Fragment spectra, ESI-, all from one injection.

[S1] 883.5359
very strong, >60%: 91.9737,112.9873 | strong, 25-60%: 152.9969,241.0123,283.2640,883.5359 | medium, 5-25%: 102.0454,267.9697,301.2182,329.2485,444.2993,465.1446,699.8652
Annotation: Fragments are those of a phosphatidylinositol. Mass fits PI 18:0_20:5, C47H81O13P, as [M-H]-. Chain lengths come from the fragments; sn-positions and double-bond positions are open. Eluted at 517 s. Collision energy 27.5.
Assigned peaks: 883.5359 C47H80O13P- precursor; 329.2485 C22H33O2-; 301.2182 C20H29O2-; 283.2640 C18H35O2-; 241.0123 C6H10O8P-; 152.9969 C3H6O5P-; 112.9873 C4HO4-

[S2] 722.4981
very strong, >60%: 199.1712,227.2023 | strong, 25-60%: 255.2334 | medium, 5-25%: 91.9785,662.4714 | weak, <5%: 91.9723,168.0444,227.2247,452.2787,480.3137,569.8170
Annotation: C37H73NO10P-; most likely C36H72NO8P as [M+HCOO]-. No structure assigned. Likely class: Glycerophospholipids. Confidence 0.97. Eluted at 422 s. Collision energy 27.5.
Assigned peaks: 255.2334 C16H31O2-; 227.2023 C14H27O2-; 199.1712 C12H23O2-

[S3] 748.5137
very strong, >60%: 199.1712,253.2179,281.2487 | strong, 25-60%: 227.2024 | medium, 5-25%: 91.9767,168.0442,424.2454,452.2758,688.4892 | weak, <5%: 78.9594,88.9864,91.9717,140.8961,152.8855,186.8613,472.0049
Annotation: Fragments are those of a phosphatidylcholine. Mass fits PC 30:1, C38H74NO8P, as [M+HCOO]-. Only the total of carbons and double bonds is known. Eluted at 432 s. Collision energy 27.5.
Assigned peaks: 688.4892 C37H71NO8P-; 424.2454 C19H39NO7P-; 281.2487 C18H33O2-; 253.2179 C16H29O2-; 227.2024 C14H27O2-; 199.1712 C12H23O2-; 168.0442 C4H11NO4P-

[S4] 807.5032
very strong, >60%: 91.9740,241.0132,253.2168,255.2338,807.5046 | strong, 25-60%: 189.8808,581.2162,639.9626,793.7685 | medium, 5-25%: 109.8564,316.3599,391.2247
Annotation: Fragments are those of a phosphatidylinositol. Mass fits PI 16:0_16:1, C41H77O13P, as [M-H]-. Chain lengths come from the fragments; sn-positions and double-bond positions are open. Eluted at 468 s. Collision energy 27.5.
Assigned peaks: 807.5046 C41H76O13P- precursor; 391.2247 C19H36O6P-; 255.2338 C16H31O2-; 253.2168 C16H29O2-

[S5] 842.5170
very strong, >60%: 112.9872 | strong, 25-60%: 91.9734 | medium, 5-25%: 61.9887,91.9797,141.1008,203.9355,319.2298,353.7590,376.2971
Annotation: Composition C42H78NNaO12P-; not identified further. Another ion of the same compound would help confirm this. Confidence 0.96. Eluted at 450 s. Collision energy 27.5.
Assigned peaks: 319.2298 C20H31O3-

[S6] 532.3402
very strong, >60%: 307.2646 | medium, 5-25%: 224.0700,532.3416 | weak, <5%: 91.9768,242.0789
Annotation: C27H51NO7P-; most likely C27H52NO7P as [M-H]-. No structure assigned. Confidence 0.84. Eluted at 210 s. Collision energy 27.5.
Assigned peaks: 532.3416 C27H51NO7P- precursor; 307.2646 C20H35O2-; 224.0700 C7H15NO5P-
Ranked candidates for C27H52NO7P [M-H]-: 0.20 CCCCCC=CCC=CCCCCCCCCCC(=O)OCC(O)COP(=O)(O)OCCN(C)C (in silico); 0.80 not listed

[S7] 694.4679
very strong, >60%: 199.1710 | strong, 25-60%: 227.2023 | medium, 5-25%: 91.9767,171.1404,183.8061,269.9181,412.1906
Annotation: C35H69NO10P-; most likely C34H68NO8P as [M+HCOO]-. No structure assigned. Likely class: Glycerophospholipids. Confidence 0.95. Eluted at 353 s. Collision energy 27.5.
Assigned peaks: 227.2023 C14H27O2-; 199.1710 C12H23O2-; 171.1404 C10H19O2-

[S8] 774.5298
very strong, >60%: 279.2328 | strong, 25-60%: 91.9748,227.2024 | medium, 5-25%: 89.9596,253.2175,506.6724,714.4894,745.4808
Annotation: C41H77NO10P-; most likely C40H76NO8P as [M+HCOO]-. No structure assigned. Likely class: Glycerophospholipids. Confidence 0.92. Eluted at 471 s. Collision energy 27.5.
Assigned peaks: 279.2328 C18H31O2-; 253.2175 C16H29O2-; 227.2024 C14H27O2-

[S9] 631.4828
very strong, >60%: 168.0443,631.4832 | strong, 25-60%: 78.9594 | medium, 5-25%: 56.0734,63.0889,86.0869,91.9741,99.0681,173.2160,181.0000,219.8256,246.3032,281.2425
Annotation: Composition C34H68N2O6P-; not identified further. Another ion of the same compound would help confirm this. Confidence 0.95. Eluted at 345 s. Collision energy 27.5.
Assigned peaks: 631.4832 C34H68N2O6P- precursor; 168.0443 C4H11NO4P-; 78.9594 O3P-

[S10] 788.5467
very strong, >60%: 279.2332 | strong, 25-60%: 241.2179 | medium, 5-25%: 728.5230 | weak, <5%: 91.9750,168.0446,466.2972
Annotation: phosphatidylcholine; PC 15:0_18:2; C41H78NO8P; [M+HCOO]-. Eluted at 495 s. Collision energy 27.5.
Assigned peaks: 728.5230 C40H75NO8P-; 279.2332 C18H31O2-; 241.2179 C15H29O2-

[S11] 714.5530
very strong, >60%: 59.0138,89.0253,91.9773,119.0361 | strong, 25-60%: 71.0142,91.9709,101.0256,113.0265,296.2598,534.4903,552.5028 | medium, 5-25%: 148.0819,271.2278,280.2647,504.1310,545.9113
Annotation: C40H76NO9-; most likely C40H77NO9 as [M-H]-. No structure assigned. Likely class: Sphingolipids. Confidence 0.99. Eluted at 510 s. Collision energy 27.5.
Assigned peaks: 552.5028 C34H66NO4-; 534.4903 C34H64NO3-; 296.2598 C18H34NO2-; 280.2647 C18H34NO-; 271.2278 C16H31O3-; 119.0361 C4H7O4-; 101.0256 C4H5O3-; 89.0253 C3H5O3-; 71.0142 C3H3O2-; 59.0138 C2H3O2-

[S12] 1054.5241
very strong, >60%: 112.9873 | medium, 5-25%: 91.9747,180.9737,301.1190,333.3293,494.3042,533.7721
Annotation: Unknown. Eluted at 502 s. Collision energy 27.5.

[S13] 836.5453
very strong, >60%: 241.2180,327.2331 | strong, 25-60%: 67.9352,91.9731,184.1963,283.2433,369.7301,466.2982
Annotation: Composition C46H79NO10P-; not identified further. Likely class: Glycerophospholipids. Confidence 0.98. Eluted at 462 s. Collision energy 27.5.
Assigned peaks: 283.2433 C21H31-; 241.2180 C15H29O2-

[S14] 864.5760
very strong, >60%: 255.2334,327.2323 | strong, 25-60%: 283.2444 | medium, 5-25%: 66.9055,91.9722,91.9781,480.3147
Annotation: Composition C48H83NO10P-; not identified further. Likely class: Glycerophospholipids. Confidence 0.99. Eluted at 510 s. Collision energy 27.5.
Assigned peaks: 283.2444 C21H31-; 255.2334 C16H31O2-

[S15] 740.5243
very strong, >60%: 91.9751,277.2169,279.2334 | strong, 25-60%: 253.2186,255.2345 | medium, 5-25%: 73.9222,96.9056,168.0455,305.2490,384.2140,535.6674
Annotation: C41H75NO8P-; most likely C41H76NO8P as [M-H]-. No structure assigned. Likely class: Glycerophospholipids. Confidence 0.98. Eluted at 482 s. Collision energy 27.5.
Assigned peaks: 305.2490 C20H33O2-; 279.2334 C18H31O2-; 277.2169 C18H29O2-; 255.2345 C16H31O2-; 253.2186 C16H29O2-; 168.0455 C11H6NO-
Ranked candidates for C41H76NO8P [M-H]-: 0.13 CCC=CCC=CCC=CCCCCCCCC(=O)OCC(COP(=O)(O)OCCN(C)C)OC(=O)CCCCCCCCCCCCCCC; 0.06 CCC=CCC=CCC=CCCCCCCCC(=O)OC(COC(=O)CCCCCCCCCCCCCCC)COP(=O)(O)OCCN(C)C; 0.81 not listed

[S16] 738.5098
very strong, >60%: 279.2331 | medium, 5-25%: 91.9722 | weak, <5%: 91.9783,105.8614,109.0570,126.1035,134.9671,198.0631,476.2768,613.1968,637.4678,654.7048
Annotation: C41H73NO8P-; most likely C41H74NO8P as [M-H]-. No structure assigned. Likely class: Glycerophospholipids. Confidence 0.97. Eluted at 495 s. Collision energy 27.5.
Assigned peaks: 279.2331 C18H31O2-

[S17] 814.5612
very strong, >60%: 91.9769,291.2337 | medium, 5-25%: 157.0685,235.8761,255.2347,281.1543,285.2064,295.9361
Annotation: Composition C44H81NO10P-; not identified further. Likely class: Glycerophospholipids. Confidence 0.93. Eluted at 562 s. Collision energy 27.5.
Assigned peaks: 291.2337 C19H31O2-; 285.2064 C16H29O4-; 255.2347 C16H31O2-

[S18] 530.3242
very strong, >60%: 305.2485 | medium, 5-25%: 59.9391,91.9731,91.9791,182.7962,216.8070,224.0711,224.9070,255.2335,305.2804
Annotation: Composition C27H49NO7P-; not identified further. Another ion of the same compound would help confirm this. Confidence 0.94. Eluted at 199 s. Collision energy 27.5.
Assigned peaks: 305.2485 C20H33O2-; 255.2335 C16H31O2-

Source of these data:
Acquired on: Thermo Q Exactive Orbitrap
Study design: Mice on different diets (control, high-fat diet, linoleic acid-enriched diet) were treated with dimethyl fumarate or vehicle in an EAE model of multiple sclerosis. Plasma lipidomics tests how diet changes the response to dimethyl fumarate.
Run type: pooled QC
Run details: material: Blood (plasma); chromatography: Reversed phase; Thermo Acclaim C30 (150 x 2.1mm,3um)
Project: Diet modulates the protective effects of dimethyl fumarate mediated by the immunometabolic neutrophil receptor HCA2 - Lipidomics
